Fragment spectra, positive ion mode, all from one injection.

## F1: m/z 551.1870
TALL (>33%)	149.0580 [C9H9O2+]
MEDIUM (8-33%)	105.0321 [C7H5O+], 150.0618
SHORT (<8%)	106.0347, 193.0837, 548.3787
ID: The ion is C30H31O10+. Class: Benzene and substituted derivatives. Confidence 0.99. tR 6.3 min.

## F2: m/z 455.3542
TALL (>33%)	95.0853 [C7H11+], 245.2266 [C18H29+], 325.2908 [C24H37+], 421.3532
MEDIUM (8-33%)	81.0700 [C6H9+], 107.0864 [C8H11+], 109.1006 [C8H13+], 111.0784, 119.0858 [C9H11+], 121.1001 [C9H13+], 123.1174 [C9H15+], 133.1013 [C10H13+], 135.1176 [C10H15+], 137.1339 [C10H17+], 139.1113 [C9H15O+], 145.1037, 159.1173 [C12H15+], 187.1474 [C14H19+], 215.1460, 217.1979 [C16H25+], 229.1966 [C17H25+], 243.2150, 246.2302, 269.2263 [C20H29+], 313.2094, 326.2925, 439.3615, 455.3478
ID: The ion is C30H47O3+. Confidence 0.94. tR 7.5 min.

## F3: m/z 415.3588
TALL (>33%)	415.3579 [precursor]
MEDIUM (8-33%)	83.0854 [C6H11+], 95.0852 [C7H11+], 159.1179 [C12H15+], 175.1111 [C12H15O+], 379.3389 [C28H43+], 397.3477 [C28H45O+]
SHORT (<8%)	81.0706 [C6H9+], 93.0699 [C7H9+], 109.1025 [C8H13+], 111.1183 [C8H15+], 133.1001 [C10H13+], 135.1154 [C10H15+], 143.0842 [C11H11+], 145.1029 [C11H13+], 147.1153 [C11H15+], 161.1276, 163.1509, 165.1641 [C12H21+], 171.1154 [C13H15+], 173.1336 [C13H17+], 184.8889, 201.1279 [C14H17O+], 211.1458, 215.1426 [C15H19O+], 239.1771, 271.2100, 398.3462
ID: Ion C28H47O2+, likely [M+H]+ of C28H46O2; structure open. Class: Steroids and steroid derivatives. Confidence 0.84. tR 8.8 min.
Chance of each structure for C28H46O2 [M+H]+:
  CC(CCCC(C)(C)C)C1CCC2C3C(=O)C=C4CC(O)CCC4(C)C3CCC12C 8%
  CC(C)C(C)CCC(C)C1CCC2C3CCC45OC4C(=O)CCC5(C)C3CCC12C 8%
  7-Ketocampesterol, CC(C)C(C)CCC(C)C1CCC2C3C(=O)C=C4CC(O)CCC4(C)C3CCC12C 4%
  not listed 80%

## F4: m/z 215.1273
TALL (>33%)	95.0850 [C7H11+], 123.0794 [C8H11O+]
MEDIUM (8-33%)	79.0526 [C6H7+], 81.0705 [C6H9+], 105.0704 [C8H9+], 124.0808, 151.0741 [C9H11O2+]
SHORT (<8%)	67.0532 [C5H7+], 95.0479 [C6H7O+], 96.0900, 179.0026
ID: Ion C11H19O4+, likely [M+H]+ of C11H18O4; structure open. Confidence 0.99. tR 4.0 min.

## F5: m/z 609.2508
TALL (>33%)	549.2292 [C26H38NaO11+], 609.2491 [precursor]
MEDIUM (8-33%)	143.0847, 227.1426, 369.1710 [C20H26NaO5+], 429.1852 [C22H30NaO7+], 489.2079, 550.2312
SHORT (<8%)	129.0682, 144.0907, 157.0980, 169.0966, 181.1020 [C14H13+], 185.1304, 209.1349 [C16H17+], 228.1424, 245.1539, 249.1272, 250.1267, 309.1429 [C18H22NaO3+], 353.0989, 430.1925, 490.2125, 491.2169 [C22H35O12+], 552.2409, 606.3636, 607.3097, 607.3943
ID: Ion C28H42NaO13+, likely [M+Na]+ of C28H42O13; structure open. Confidence 0.93. tR 5.0 min.

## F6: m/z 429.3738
TALL (>33%)	429.3745 [precursor]
MEDIUM (8-33%)	135.1170 [C10H15+], 175.1127 [C12H15O+], 393.3537 [C29H45+], 411.3639 [C29H47O+]
SHORT (<8%)	81.0697 [C6H9+], 95.0848 [C7H11+], 107.0841 [C8H11+], 109.1009 [C8H13+], 121.0996 [C9H13+], 123.1174 [C9H15+], 145.1014 [C11H13+], 149.0964 [C10H13O+], 149.1332 [C11H17+], 157.0998 [C12H13+], 159.1171 [C12H15+], 161.0963 [C11H13O+], 163.1122 [C11H15O+], 173.1324 [C13H17+], 177.1262 [C12H17O+], 187.1482 [C14H19+], 189.1286 [C13H17O+], 213.1648 [C16H21+], 215.1425 [C15H19O+], 229.1574 [C16H21O+], 253.1960, 313.2912 [C23H37+], 412.3668
ID: Ion C29H49O2+, likely [M+H]+ of C29H48O2; structure open. Class: Steroids and steroid derivatives. Confidence 0.81. tR 9.0 min.
Chance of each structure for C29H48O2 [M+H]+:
  CCC(CCC(C)C1CCC2C3C(=O)C=C4CC(O)CCC4(C)C3CCC12C)C(C)C 6%
  Stigmastane-3,6-dione, CCC(CCC(C)C1CCC2C3CC(=O)C4CC(=O)CCC4(C)C3CCC12C)C(C)C 5%
  not listed 89%

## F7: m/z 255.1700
TALL (>33%)	191.1543 [C12H19N2+], 219.1486 [C13H19N2O+], 237.1588 [C13H21N2O2+], 255.1697 [precursor]
MEDIUM (8-33%)	107.0624 [C6H7N2+], 108.0680, 121.0746 [C7H9N2+], 220.1527, 238.1650
SHORT (<8%)	95.0590 [C5H7N2+], 126.0771, 127.0801, 149.1091 [C9H13N2+], 174.1299 [C12H16N+], 175.1268, 192.1584
ID: Ion C13H23N2O3+, likely [M+H]+ of C13H22N2O3; structure open. Class: Hydroxy acids and derivatives. Confidence 0.98. tR 2.6 min.

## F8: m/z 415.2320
TALL (>33%)	97.1004 [C7H13+], 125.0951 [C8H13O+], 171.1009 [C9H15O3+]
MEDIUM (8-33%)	83.0856 [C6H11+], 107.0857 [C8H11+], 126.1005, 153.0906 [C9H13O2+], 227.1263 [C12H19O4+], 228.1265, 415.2309 [precursor]
SHORT (<8%)	81.0694 [C6H9+], 93.0674, 109.1021 [C8H13+], 111.0818, 133.1006 [C10H13+], 135.0803 [C9H11O+], 143.1075 [C8H15O2+], 172.1033, 189.1111 [C9H17O4+], 209.0451 [C10H9O5+]
ID: The ion is C21H35O8+. Confidence 0.96. tR 4.7 min.

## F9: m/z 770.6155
TALL (>33%)	262.2527 [C18H32N+]
MEDIUM (8-33%)	263.2584, 280.2639 [C18H34NO+], 572.5450 [C38H70NO2+], 573.5478, 590.5489 [C38H72NO3+], 753.6048
SHORT (<8%)	95.0868 [C7H11+], 117.9573, 190.9014, 233.2295 [C17H29+], 250.2557 [C17H32N+], 329.3258, 560.5417 [C37H70NO2+], 574.5546 [C38H72NO2+], 591.5625, 752.6022 [C44H82NO8+]
ID: [M+H]+ of HexCer 38:2;O3, C44H83NO9. Confidence 0.98. tR 10.2 min.

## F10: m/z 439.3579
TALL (>33%)	439.3576 [precursor]
SHORT (<8%)	93.0690 [C7H9+], 95.0845 [C7H11+], 107.0849 [C8H11+], 109.1008 [C8H13+], 119.0854 [C9H11+], 121.0997 [C9H13+], 123.1161 [C9H15+], 133.1008 [C10H13+], 135.1174 [C10H15+], 137.0952 [C9H13O+], 137.1331 [C10H17+], 149.0945 [C10H13O+], 159.1179 [C12H15+], 161.1321 [C12H17+], 163.1116 [C11H15O+], 175.1479 [C13H19+], 177.1275 [C12H17O+], 191.1391, 205.1587 [C14H21O+], 215.1806 [C16H23+], 219.1353, 233.1533 [C15H21O2+], 233.1888 [C16H25O+], 287.2371 [C20H31O+], 301.2156 [C20H29O2+], 302.2173, 437.3441
ID: Ion C30H47O2+, likely [M+H]+ of C30H46O2; structure open. Class: Prenol lipids. Confidence 0.95. tR 8.7 min.

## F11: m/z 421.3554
TALL (>33%)	89.0601, 133.0867
MEDIUM (8-33%)	71.0862 [C5H11+], 85.1016 [C6H13+], 151.0961 [C6H15O4+], 177.1124, 195.1224 [C8H19O5+], 239.1510 [C10H23O6+]
SHORT (<8%)	72.0886, 99.1160 [C7H15+], 111.1182 [C8H15+], 113.1309 [C8H17+], 127.1490 [C9H19+], 134.0880, 178.1182, 189.0463, 243.1355, 337.2056, 355.2178, 355.2852, 415.1856, 419.2777
ID: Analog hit: Laureth-5 | CCCCCCCCCCCCOCCOCCOCCOCCOCCO | [M+H]+ | delta +14.0157 | +CH2. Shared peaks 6, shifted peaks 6. So [M+H]+ of C23H48O6. Probably one more CH2 (methylated form or homolog); the site is not known. The formula is firmer than the structure. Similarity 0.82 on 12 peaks. tR 7.0 min.

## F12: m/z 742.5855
TALL (>33%)	262.2521 [C18H32N+]
MEDIUM (8-33%)	263.2572, 280.2625 [C18H34NO+], 544.5103 [C36H66NO2+], 545.5103, 562.5219 [C36H68NO3+], 724.5726 [C42H78NO8+]
SHORT (<8%)	107.0852, 117.9625, 121.1018, 161.1335, 233.2279 [C17H29+], 245.2285 [C18H29+], 250.2536 [C17H32N+], 251.2589, 264.2662, 300.2925 [C18H38NO2+], 301.2921, 337.1058, 532.5094, 533.5179, 546.5225 [C36H68NO2+], 547.5245, 563.5199 [C40H67O+], 725.5759, 740.5704
ID: Ion C42H80NO9+, likely [M+H]+ of C42H79NO9; structure open. Class: Sphingolipids. Confidence 1.00. tR 9.6 min.

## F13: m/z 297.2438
TALL (>33%)	183.1389 [C11H19O2+]
MEDIUM (8-33%)	81.0710 [C6H9+], 95.0856 [C7H11+], 109.1021 [C8H13+], 135.1175 [C10H15+], 153.1277 [C10H17O+], 169.1590 [C11H21O+], 184.1421, 251.2383 [C17H31O+]
SHORT (<8%)	67.0550, 71.0867, 79.0551, 83.0854, 91.0551, 93.0696 [C7H9+], 96.0915, 107.0870 [C8H11+], 113.0598 [C6H9O2+], 121.1014 [C9H13+], 123.1179, 127.0762, 141.1266, 151.1496, 170.1609, 252.2399, 261.2224, 279.2344, 297.2399 [precursor]
ID: The ion is C18H33O3+. Confidence 0.99. tR 6.7 min.

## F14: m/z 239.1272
TALL (>33%)	105.0329 [C7H5O+]
MEDIUM (8-33%)	106.0364, 163.0748 [C10H11O2+]
SHORT (<8%)	77.0385 [C6H5+], 81.0321
ID: Ion C13H19O4+, likely [M+H]+ of C13H18O4; structure open. Confidence 1.00. tR 4.4 min.
Chance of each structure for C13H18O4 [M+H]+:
  1-(2-hydroxypropoxy)propan-2-yl benzoate, CC(O)COCC(C)OC(=O)c1ccccc1 12%
  3-(3-hydroxypropoxy)propyl benzoate, O=C(OCCCOCCCO)c1ccccc1 9%
  2-(2-hydroxypropoxy)propyl benzoate, CC(O)COC(C)COC(=O)c1ccccc1 8%
  1-(1-hydroxypropan-2-yloxy)propan-2-yl benzoate, CC(CO)OCC(C)OC(=O)c1ccccc1 5%
  2-(1-hydroxypropan-2-yloxy)propyl benzoate, CC(CO)OC(C)COC(=O)c1ccccc1 4%
  not listed 62%

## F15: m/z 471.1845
TALL (>33%)	234.0856, 471.1828 [precursor]
MEDIUM (8-33%)	235.0900
SHORT (<8%)	155.0688, 169.0468 [C6H10NaO4+], 185.0449 [C8H9O5+], 201.0364 [C6H10NaO6+], 207.0636, 219.0610 [C10H12NaO4+], 232.0699, 259.0819, 261.1079 [C13H18NaO4+], 277.1046 [C13H18NaO5+], 283.1545, 425.1494, 441.1796
ID: Ion C20H32NaO11+, likely [M+Na]+ of C20H32O11; structure open. Confidence 0.93. tR 2.9 min.
Chance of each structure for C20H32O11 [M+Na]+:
  COc1cc(OC(CO)COC2OC(CO)C(O)C(O)C2O)c(OC)cc1CCCO 23%
  COc1cc(CCCO)cc(OC)c1OC(CO)COC1OC(CO)C(O)C(O)C1O (in silico) 15%
  not listed 62%

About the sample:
Organism or sample type: Homo sapiens
Acquired on: maXis
Study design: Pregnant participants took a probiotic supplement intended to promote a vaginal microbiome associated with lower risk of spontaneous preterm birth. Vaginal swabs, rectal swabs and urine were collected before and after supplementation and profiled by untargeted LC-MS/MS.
Treatment: after probiotic supplement
Method: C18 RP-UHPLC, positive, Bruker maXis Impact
Clinical group: pregnant
Material: rectal swab
Project: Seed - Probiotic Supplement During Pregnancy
Keywords: vaginal swabs, rectal swabs, urine, probiotic, pregnant
Repository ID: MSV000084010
